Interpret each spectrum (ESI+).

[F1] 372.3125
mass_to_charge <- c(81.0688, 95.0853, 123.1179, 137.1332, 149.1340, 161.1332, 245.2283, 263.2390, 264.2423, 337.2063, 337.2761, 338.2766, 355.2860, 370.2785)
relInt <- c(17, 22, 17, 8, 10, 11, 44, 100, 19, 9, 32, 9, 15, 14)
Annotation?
Level 3: C21H38O4 | [M+NH4]+ | MG 18:2 or isomer. The chain is known only by its carbons and double bonds. Elutes at 9.2 min.
Peak formulas, by exact mass: 337.2761 = C21H37O3+ loss of H2O + NH3; 263.2390 = C18H31O+; 245.2283 = C18H29+; 161.1332 = C12H17+; 149.1340 = C11H17+; 137.1332 = C10H17+; 123.1179 = C9H15+; 95.0853 = C7H11+

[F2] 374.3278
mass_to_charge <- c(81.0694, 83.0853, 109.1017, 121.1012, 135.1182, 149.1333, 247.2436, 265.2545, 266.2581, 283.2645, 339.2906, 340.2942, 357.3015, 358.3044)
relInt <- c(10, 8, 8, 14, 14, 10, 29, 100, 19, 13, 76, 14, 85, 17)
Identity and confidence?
Lipid MG 18:1 (C21H40O4, [M+NH4]+); chains and positions are not fixed. Elutes at 9.9 min.
Peak formulas, by exact mass: 357.3015 = C21H41O4+ loss of NH3; 339.2906 = C21H39O3+ loss of H2O + NH3; 283.2645 = C18H35O2+ loss of C3H9NO2; 265.2545 = C18H33O+; 247.2436 = C18H31+; 149.1333 = C11H17+; 135.1182 = C10H15+; 121.1012 = C9H13+; 109.1017 = C8H13+; 83.0853 = C6H11+; 81.0694 = C6H9+

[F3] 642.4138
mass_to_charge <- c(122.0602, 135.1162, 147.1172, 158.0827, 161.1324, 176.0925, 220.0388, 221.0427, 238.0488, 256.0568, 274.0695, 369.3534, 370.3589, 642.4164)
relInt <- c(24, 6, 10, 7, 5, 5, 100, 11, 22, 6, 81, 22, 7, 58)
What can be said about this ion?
Not annotated. Elutes at 9.3 min.

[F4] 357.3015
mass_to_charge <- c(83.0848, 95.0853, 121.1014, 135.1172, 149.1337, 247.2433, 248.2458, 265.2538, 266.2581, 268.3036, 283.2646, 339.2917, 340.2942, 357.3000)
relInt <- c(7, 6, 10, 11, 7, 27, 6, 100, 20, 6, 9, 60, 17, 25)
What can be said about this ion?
C21H40O4, seen as [M+H]+: MG 18:1. Elutes at 9.7 min.
Peak formulas, by exact mass: 357.3000 = C21H41O4+ (precursor); 339.2917 = C21H39O3+ loss of H2O; 283.2646 = C18H35O2+ loss of C3H6O2; 265.2538 = C18H33O+ loss of C3H8O3; 247.2433 = C18H31+; 149.1337 = C11H17+; 135.1172 = C10H15+; 121.1014 = C9H13+; 95.0853 = C7H11+; 83.0848 = C6H11+

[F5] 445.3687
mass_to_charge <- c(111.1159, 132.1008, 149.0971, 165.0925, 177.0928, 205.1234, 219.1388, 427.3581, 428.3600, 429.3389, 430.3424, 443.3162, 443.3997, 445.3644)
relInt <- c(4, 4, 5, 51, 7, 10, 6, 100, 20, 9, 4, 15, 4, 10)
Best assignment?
Composition C29H49O3+; not identified further. Elutes at 10.2 min.
Peak formulas, by exact mass: 445.3644 = C29H49O3+ (precursor); 429.3389 = C28H45O3+ loss of CH4; 427.3581 = C29H47O2+ loss of H2O; 219.1388 = C14H19O2+; 205.1234 = C13H17O2+; 165.0925 = C10H13O2+; 149.0971 = C10H13O+

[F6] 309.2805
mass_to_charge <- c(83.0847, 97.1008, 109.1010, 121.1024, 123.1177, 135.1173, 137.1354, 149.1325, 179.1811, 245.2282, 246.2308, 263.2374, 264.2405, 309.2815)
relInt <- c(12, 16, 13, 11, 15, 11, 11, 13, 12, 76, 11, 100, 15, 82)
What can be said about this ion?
Likely formula C20H36O2 ([M+H]+, ion C20H37O2+). Likely class: Fatty Acyls. Elutes at 9.8 min.
Peak formulas, by exact mass: 309.2815 = C20H37O2+ (precursor); 263.2374 = C18H31O+ loss of C2H6O; 245.2282 = C18H29+ loss of C2H8O2; 179.1811 = C13H23+; 149.1325 = C11H17+; 135.1173 = C10H15+; 123.1177 = C9H15+; 121.1024 = C9H13+; 109.1010 = C8H13+; 97.1008 = C7H13+; 83.0847 = C6H11+

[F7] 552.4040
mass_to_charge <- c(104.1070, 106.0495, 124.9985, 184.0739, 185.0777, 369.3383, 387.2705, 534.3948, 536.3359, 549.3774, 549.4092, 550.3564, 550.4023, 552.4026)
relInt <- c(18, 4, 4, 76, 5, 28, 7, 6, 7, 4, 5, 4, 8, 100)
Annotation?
Level 3: LPC 20:0 | C28H58NO7P | [M+H]+. Elutes at 9.4 min.
Peak formulas, by exact mass: 552.4026 = C28H59NO7P+ (precursor); 534.3948 = C28H57NO6P+ loss of H2O; 369.3383 = C23H45O3+; 184.0739 = C5H15NO4P+; 106.0495 = C3H8NO3+; 104.1070 = C5H14NO+

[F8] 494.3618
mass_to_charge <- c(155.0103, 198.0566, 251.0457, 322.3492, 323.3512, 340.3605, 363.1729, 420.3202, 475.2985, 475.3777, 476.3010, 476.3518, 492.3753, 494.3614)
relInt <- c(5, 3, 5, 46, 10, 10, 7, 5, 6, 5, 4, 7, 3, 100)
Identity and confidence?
Lipid LPE O-20:1 (C25H52NO6P, [M+H]+); chains and positions are not fixed. Elutes at 9.6 min.
Peak formulas, by exact mass: 494.3614 = C25H53NO6P+ (precursor); 476.3518 = C25H51NO5P+ loss of H2O; 340.3605 = C22H46NO+; 322.3492 = C22H44N+; 155.0103 = C3H8O5P+

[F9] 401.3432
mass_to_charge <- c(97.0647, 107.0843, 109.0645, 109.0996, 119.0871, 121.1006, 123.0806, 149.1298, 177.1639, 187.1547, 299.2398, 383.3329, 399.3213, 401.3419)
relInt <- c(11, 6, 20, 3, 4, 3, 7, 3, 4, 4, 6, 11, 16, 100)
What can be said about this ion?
Composition C27H45O2+; not identified further. Elutes at 9.8 min.
Peak formulas, by exact mass: 401.3419 = C27H45O2+ (precursor); 383.3329 = C27H43O+ loss of H2O; 299.2398 = C21H31O+; 177.1639 = C13H21+; 123.0806 = C8H11O+; 121.1006 = C9H13+; 109.0645 = C7H9O+; 97.0647 = C6H9O+

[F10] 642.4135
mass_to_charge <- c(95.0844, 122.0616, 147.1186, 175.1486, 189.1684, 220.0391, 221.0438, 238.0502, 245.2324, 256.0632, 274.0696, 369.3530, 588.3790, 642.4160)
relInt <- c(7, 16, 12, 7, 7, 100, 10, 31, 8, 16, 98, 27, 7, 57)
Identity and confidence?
Unassigned. Elutes at 9.3 min.

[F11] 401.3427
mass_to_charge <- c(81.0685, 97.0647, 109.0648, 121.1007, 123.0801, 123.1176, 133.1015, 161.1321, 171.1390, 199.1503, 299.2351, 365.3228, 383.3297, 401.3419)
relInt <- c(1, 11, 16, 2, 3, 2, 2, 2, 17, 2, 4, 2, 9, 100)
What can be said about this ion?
Composition C27H45O2+; not identified further. Likely class: Steroids and steroid derivatives. Elutes at 9.9 min.
Peak formulas, by exact mass: 401.3419 = C27H45O2+ (precursor); 383.3297 = C27H43O+ loss of H2O; 365.3228 = C27H41+ loss of 2 H2O; 171.1390 = C10H19O2+; 161.1321 = C12H17+; 133.1015 = C10H13+; 123.1176 = C9H15+; 123.0801 = C8H11O+; 121.1007 = C9H13+; 109.0648 = C7H9O+; 97.0647 = C6H9O+

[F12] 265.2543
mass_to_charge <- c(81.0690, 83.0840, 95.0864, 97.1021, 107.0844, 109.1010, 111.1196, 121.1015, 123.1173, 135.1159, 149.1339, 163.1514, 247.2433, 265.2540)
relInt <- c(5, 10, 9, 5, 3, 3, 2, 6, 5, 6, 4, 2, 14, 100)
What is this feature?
Composition C18H33O+; not identified further. May be an in-source fragment. Elutes at 9.9 min.
Peak formulas, by exact mass: 265.2540 = C18H33O+ (precursor); 247.2433 = C18H31+ loss of H2O; 149.1339 = C11H17+; 123.1173 = C9H15+; 121.1015 = C9H13+; 109.1010 = C8H13+; 97.1021 = C7H13+; 95.0864 = C7H11+; 81.0690 = C6H9+

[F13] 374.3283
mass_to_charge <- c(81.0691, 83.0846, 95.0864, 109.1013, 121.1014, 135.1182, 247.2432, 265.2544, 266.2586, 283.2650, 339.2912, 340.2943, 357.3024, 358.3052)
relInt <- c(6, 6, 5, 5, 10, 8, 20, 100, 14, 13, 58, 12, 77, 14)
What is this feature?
Lipid MG 18:1 (C21H40O4, [M+NH4]+); chains and positions are not fixed. Elutes at 9.9 min.
Peak formulas, by exact mass: 357.3024 = C21H41O4+ loss of NH3; 339.2912 = C21H39O3+ loss of H2O + NH3; 283.2650 = C18H35O2+ loss of C3H9NO2; 265.2544 = C18H33O+; 247.2432 = C18H31+; 135.1182 = C10H15+; 121.1014 = C9H13+; 109.1013 = C8H13+; 95.0864 = C7H11+; 83.0846 = C6H11+; 81.0691 = C6H9+

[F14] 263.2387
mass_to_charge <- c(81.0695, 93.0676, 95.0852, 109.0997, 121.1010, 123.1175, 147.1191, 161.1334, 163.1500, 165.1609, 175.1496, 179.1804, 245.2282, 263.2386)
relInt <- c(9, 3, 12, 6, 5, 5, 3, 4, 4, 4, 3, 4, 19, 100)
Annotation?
Composition C18H31O+; not identified further. May be an in-source fragment. Elutes at 9.2 min.
Peak formulas, by exact mass: 263.2386 = C18H31O+ (precursor); 245.2282 = C18H29+ loss of H2O; 179.1804 = C13H23+ loss of C5H8O; 175.1496 = C13H19+ loss of C5H12O; 161.1334 = C12H17+; 123.1175 = C9H15+; 121.1010 = C9H13+; 95.0852 = C7H11+; 81.0695 = C6H9+

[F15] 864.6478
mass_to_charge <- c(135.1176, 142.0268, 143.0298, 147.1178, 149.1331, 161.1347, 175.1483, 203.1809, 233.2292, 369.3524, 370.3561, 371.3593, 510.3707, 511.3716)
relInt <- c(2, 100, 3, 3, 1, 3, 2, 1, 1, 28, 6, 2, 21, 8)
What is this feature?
Unknown. Elutes at 9.2 min.

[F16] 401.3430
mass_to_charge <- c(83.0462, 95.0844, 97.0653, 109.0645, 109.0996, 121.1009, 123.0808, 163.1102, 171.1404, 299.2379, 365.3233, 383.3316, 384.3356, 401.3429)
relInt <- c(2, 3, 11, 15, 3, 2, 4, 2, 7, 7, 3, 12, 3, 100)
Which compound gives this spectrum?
Likely formula C27H44O2 ([M+H]+, ion C27H45O2+). Likely class: Steroids and steroid derivatives. Elutes at 9.9 min.
Peak formulas, by exact mass: 401.3429 = C27H45O2+ (precursor); 383.3316 = C27H43O+ loss of H2O; 365.3233 = C27H41+ loss of 2 H2O; 299.2379 = C21H31O+; 123.0808 = C8H11O+; 121.1009 = C9H13+; 109.0645 = C7H9O+; 97.0653 = C6H9O+
Ranked candidates for C27H44O2 [M+H]+: CC(C)CC(O)CC(C)C1CCC2C3CCC4=CC(=O)CCC4(C)C3CCC12C 0.33; CC(C)CCCC(C)C1(O)CCC2C3CCC4=CC(=O)CCC4(C)C3CCC21C 0.05; 3-oxocholest-4-en-26-ol, CC(CO)CCCC(C)C1CCC2C3CCC4=CC(=O)CCC4(C)C3CCC12C 0.04; something else 0.58

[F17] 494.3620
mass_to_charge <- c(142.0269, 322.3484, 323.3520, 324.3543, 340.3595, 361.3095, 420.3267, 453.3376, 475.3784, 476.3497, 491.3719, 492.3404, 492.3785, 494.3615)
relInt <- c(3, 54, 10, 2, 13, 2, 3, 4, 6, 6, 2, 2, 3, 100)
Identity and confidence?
Level 3: C25H52NO6P | [M+H]+ | LPE O-20:1 or isomer. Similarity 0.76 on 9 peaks. Elutes at 9.6 min.
Peak formulas, by exact mass: 494.3615 = C25H53NO6P+ (precursor); 476.3497 = C25H51NO5P+ loss of H2O; 420.3267 = C22H47NO4P+ loss of C3H6O2; 340.3595 = C22H46NO+; 322.3484 = C22H44N+

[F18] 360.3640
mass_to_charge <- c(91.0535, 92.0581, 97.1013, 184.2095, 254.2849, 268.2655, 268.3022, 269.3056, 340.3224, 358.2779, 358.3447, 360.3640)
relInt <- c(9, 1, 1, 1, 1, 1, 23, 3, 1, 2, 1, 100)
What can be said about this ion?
Cetalkonium, CCCCCCCCCCCCCCCC[N+](C)(C)Cc1ccccc1 or a close isomer (C25H46N, [M]+). Elutes at 9.3 min.
Peak formulas, by exact mass: 360.3640 = C25H46N+ (precursor); 268.3022 = C18H38N+ loss of C7H8; 91.0535 = C7H7+
Ranked candidates for C25H46N [M]+: Cetalkonium, CCCCCCCCCCCCCCCC[N+](C)(C)Cc1ccccc1 0.96; something else 0.04

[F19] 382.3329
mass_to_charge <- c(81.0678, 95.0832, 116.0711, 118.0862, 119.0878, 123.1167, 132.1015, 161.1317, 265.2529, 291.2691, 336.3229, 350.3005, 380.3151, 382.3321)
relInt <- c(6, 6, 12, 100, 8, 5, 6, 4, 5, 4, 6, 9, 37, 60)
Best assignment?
Level 3: C23H43NO3 | [M+H]+ | FA 18:1 amide of valine or isomer. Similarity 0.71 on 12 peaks. Elutes at 10.1 min.
Peak formulas, by exact mass: 382.3321 = C23H44NO3+ (precursor); 265.2529 = C18H33O+; 123.1167 = C9H15+; 118.0862 = C5H12NO2+; 116.0711 = C5H10NO2+

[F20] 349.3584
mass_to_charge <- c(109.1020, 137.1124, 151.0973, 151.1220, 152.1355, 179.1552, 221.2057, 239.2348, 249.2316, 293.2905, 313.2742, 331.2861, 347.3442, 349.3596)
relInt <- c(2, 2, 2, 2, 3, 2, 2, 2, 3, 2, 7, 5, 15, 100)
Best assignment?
Not annotated. Elutes at 9.8 min.

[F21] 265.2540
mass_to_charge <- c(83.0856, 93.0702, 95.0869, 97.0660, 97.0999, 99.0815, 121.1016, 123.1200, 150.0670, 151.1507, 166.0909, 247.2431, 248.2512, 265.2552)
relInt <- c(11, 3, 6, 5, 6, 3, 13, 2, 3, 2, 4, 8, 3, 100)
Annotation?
Composition C18H33O+; not identified further. May be an in-source fragment. Elutes at 9.7 min.
Peak formulas, by exact mass: 265.2552 = C18H33O+ (precursor); 247.2431 = C18H31+ loss of H2O; 121.1016 = C9H13+; 99.0815 = C6H11O+; 97.0660 = C6H9O+; 95.0869 = C7H11+; 93.0702 = C7H9+; 83.0856 = C6H11+

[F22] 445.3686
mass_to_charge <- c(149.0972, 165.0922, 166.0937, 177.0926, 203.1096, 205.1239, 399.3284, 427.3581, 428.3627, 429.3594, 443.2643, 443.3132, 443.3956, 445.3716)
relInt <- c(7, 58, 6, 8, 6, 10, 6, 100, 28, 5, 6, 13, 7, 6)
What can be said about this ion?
Composition C29H49O3+; not identified further. Likely class: Prenol lipids. Elutes at 10.1 min.
Peak formulas, by exact mass: 445.3716 = C29H49O3+ (precursor); 427.3581 = C29H47O2+ loss of H2O; 399.3284 = C27H43O2+ loss of C2H6O; 205.1239 = C13H17O2+; 177.0926 = C11H13O2+; 165.0922 = C10H13O2+; 149.0972 = C10H13O+

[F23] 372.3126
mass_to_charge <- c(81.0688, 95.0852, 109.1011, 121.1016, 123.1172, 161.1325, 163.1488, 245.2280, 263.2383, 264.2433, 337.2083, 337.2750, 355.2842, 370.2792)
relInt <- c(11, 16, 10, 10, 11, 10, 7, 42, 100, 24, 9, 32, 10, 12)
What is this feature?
C21H38O4, [M+NH4]+: MG 18:2 or an isomer (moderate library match). Double-bond position and branching are not determined. Elutes at 9.2 min.
Peak formulas, by exact mass: 337.2750 = C21H37O3+ loss of H2O + NH3; 263.2383 = C18H31O+; 245.2280 = C18H29+; 163.1488 = C12H19+; 161.1325 = C12H17+; 123.1172 = C9H15+; 121.1016 = C9H13+; 109.1011 = C8H13+; 95.0852 = C7H11+; 81.0688 = C6H9+

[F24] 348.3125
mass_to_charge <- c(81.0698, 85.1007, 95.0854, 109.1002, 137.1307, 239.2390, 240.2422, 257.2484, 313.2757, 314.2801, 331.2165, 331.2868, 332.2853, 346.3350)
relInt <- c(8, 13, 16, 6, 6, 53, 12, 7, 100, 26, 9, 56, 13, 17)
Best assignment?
[M+NH4]+ of C19H38O4. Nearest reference: MG 16:0; the fit is partial. Elutes at 9.6 min.
Peak formulas, by exact mass: 331.2868 = C19H39O4+ loss of NH3; 313.2757 = C19H37O3+ loss of H2O + NH3; 257.2484 = C16H33O2+ loss of C3H9NO2; 239.2390 = C16H31O+; 95.0854 = C7H11+; 85.1007 = C6H13+; 81.0698 = C6H9+

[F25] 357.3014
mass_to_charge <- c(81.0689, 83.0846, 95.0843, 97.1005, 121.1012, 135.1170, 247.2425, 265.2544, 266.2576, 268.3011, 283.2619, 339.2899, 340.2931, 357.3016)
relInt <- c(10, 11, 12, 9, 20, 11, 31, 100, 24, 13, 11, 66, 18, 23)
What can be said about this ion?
Lipid MG 18:1 (C21H40O4, [M+H]+), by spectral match. Elutes at 9.7 min.
Peak formulas, by exact mass: 357.3016 = C21H41O4+ (precursor); 339.2899 = C21H39O3+ loss of H2O; 283.2619 = C18H35O2+ loss of C3H6O2; 265.2544 = C18H33O+ loss of C3H8O3; 247.2425 = C18H31+; 135.1170 = C10H15+; 121.1012 = C9H13+; 97.1005 = C7H13+; 83.0846 = C6H11+; 81.0689 = C6H9+

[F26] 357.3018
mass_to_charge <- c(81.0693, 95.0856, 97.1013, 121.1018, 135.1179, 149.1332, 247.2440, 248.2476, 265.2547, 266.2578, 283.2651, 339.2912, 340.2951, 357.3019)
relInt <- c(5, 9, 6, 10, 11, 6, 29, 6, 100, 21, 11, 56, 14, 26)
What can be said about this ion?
C21H40O4, seen as [M+H]+: MG 18:1. The chain is known only by its carbons and double bonds. Elutes at 9.8 min.
Peak formulas, by exact mass: 357.3019 = C21H41O4+ (precursor); 339.2912 = C21H39O3+ loss of H2O; 283.2651 = C18H35O2+ loss of C3H6O2; 265.2547 = C18H33O+ loss of C3H8O3; 247.2440 = C18H31+; 149.1332 = C11H17+; 135.1179 = C10H15+; 121.1018 = C9H13+; 97.1013 = C7H13+; 95.0856 = C7H11+; 81.0693 = C6H9+

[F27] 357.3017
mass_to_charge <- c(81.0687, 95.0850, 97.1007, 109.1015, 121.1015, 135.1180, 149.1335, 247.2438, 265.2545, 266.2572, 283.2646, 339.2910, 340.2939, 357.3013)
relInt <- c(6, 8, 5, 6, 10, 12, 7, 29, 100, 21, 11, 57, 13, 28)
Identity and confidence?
Lipid MG 18:1 (C21H40O4, [M+H]+), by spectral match. Elutes at 9.8 min.
Peak formulas, by exact mass: 357.3013 = C21H41O4+ (precursor); 339.2910 = C21H39O3+ loss of H2O; 283.2646 = C18H35O2+ loss of C3H6O2; 265.2545 = C18H33O+ loss of C3H8O3; 247.2438 = C18H31+; 149.1335 = C11H17+; 135.1180 = C10H15+; 121.1015 = C9H13+; 109.1015 = C8H13+; 97.1007 = C7H13+; 95.0850 = C7H11+

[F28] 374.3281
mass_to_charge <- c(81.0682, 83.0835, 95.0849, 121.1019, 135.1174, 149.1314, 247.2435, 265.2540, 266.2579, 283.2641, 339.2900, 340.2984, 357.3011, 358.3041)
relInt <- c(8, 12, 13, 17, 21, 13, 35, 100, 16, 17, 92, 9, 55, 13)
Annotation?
Lipid MG 18:1 (C21H40O4, [M+NH4]+); chains and positions are not fixed. Elutes at 9.7 min.
Peak formulas, by exact mass: 357.3011 = C21H41O4+ loss of NH3; 339.2900 = C21H39O3+ loss of H2O + NH3; 283.2641 = C18H35O2+ loss of C3H9NO2; 265.2540 = C18H33O+; 247.2435 = C18H31+; 135.1174 = C10H15+; 121.1019 = C9H13+; 95.0849 = C7H11+

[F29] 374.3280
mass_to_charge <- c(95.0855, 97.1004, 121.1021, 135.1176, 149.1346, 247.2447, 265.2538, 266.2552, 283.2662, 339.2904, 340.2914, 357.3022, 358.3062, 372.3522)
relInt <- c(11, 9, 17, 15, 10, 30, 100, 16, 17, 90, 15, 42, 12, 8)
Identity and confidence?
Lipid MG 18:1 (C21H40O4, [M+NH4]+); chains and positions are not fixed. Elutes at 9.7 min.
Peak formulas, by exact mass: 357.3022 = C21H41O4+ loss of NH3; 339.2904 = C21H39O3+ loss of H2O + NH3; 265.2538 = C18H33O+; 135.1176 = C10H15+; 121.1021 = C9H13+; 97.1004 = C7H13+; 95.0855 = C7H11+

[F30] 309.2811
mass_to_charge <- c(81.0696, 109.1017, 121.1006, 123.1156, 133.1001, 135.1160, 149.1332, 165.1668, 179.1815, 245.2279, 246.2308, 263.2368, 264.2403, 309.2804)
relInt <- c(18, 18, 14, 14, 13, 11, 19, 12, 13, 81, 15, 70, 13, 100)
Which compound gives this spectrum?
Likely formula C20H36O2 ([M+H]+, ion C20H37O2+). Elutes at 9.8 min.
Peak formulas, by exact mass: 309.2804 = C20H37O2+ (precursor); 263.2368 = C18H31O+ loss of C2H6O; 245.2279 = C18H29+ loss of C2H8O2; 149.1332 = C11H17+; 135.1160 = C10H15+; 121.1006 = C9H13+; 109.1017 = C8H13+; 81.0696 = C6H9+

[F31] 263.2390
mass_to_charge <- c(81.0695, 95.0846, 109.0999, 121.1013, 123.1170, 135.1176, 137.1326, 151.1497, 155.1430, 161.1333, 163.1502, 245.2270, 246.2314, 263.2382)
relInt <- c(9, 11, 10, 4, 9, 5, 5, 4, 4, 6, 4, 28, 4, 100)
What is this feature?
Composition C18H31O+; not identified further. May be an in-source fragment. Elutes at 9.2 min.
Peak formulas, by exact mass: 263.2382 = C18H31O+ (precursor); 245.2270 = C18H29+ loss of H2O; 161.1333 = C12H17+; 155.1430 = C10H19O+; 137.1326 = C10H17+; 135.1176 = C10H15+; 123.1170 = C9H15+; 121.1013 = C9H13+; 95.0846 = C7H11+; 81.0695 = C6H9+

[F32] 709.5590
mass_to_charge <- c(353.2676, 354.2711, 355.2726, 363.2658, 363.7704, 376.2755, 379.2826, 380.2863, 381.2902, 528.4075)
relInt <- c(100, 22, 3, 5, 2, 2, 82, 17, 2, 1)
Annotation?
Unknown. Elutes at 9.7 min.

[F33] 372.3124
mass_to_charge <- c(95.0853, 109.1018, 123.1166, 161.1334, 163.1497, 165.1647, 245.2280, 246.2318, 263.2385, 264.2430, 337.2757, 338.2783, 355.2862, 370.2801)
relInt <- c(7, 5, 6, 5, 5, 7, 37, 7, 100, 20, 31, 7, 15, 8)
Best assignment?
Composition C21H42NO4+; not identified further. Elutes at 9.2 min.
Peak formulas, by exact mass: 355.2862 = C21H39O4+ loss of NH3; 337.2757 = C21H37O3+ loss of H2O + NH3; 263.2385 = C18H31O+; 245.2280 = C18H29+; 165.1647 = C12H21+; 163.1497 = C12H19+; 161.1334 = C12H17+; 123.1166 = C9H15+; 109.1018 = C8H13+; 95.0853 = C7H11+

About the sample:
Sample origin: Mus musculus
Instrument: maXis
Antibiotics: none
Method: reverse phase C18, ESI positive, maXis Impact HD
Extract: ethanol-water (9:1)
Time: 6 months
Strain: C57Bl/6
Treatment: high-fat diet
Health: NASH, obesity, CD8KO
Material: feces
Genotype: Cd8a knockout
Title: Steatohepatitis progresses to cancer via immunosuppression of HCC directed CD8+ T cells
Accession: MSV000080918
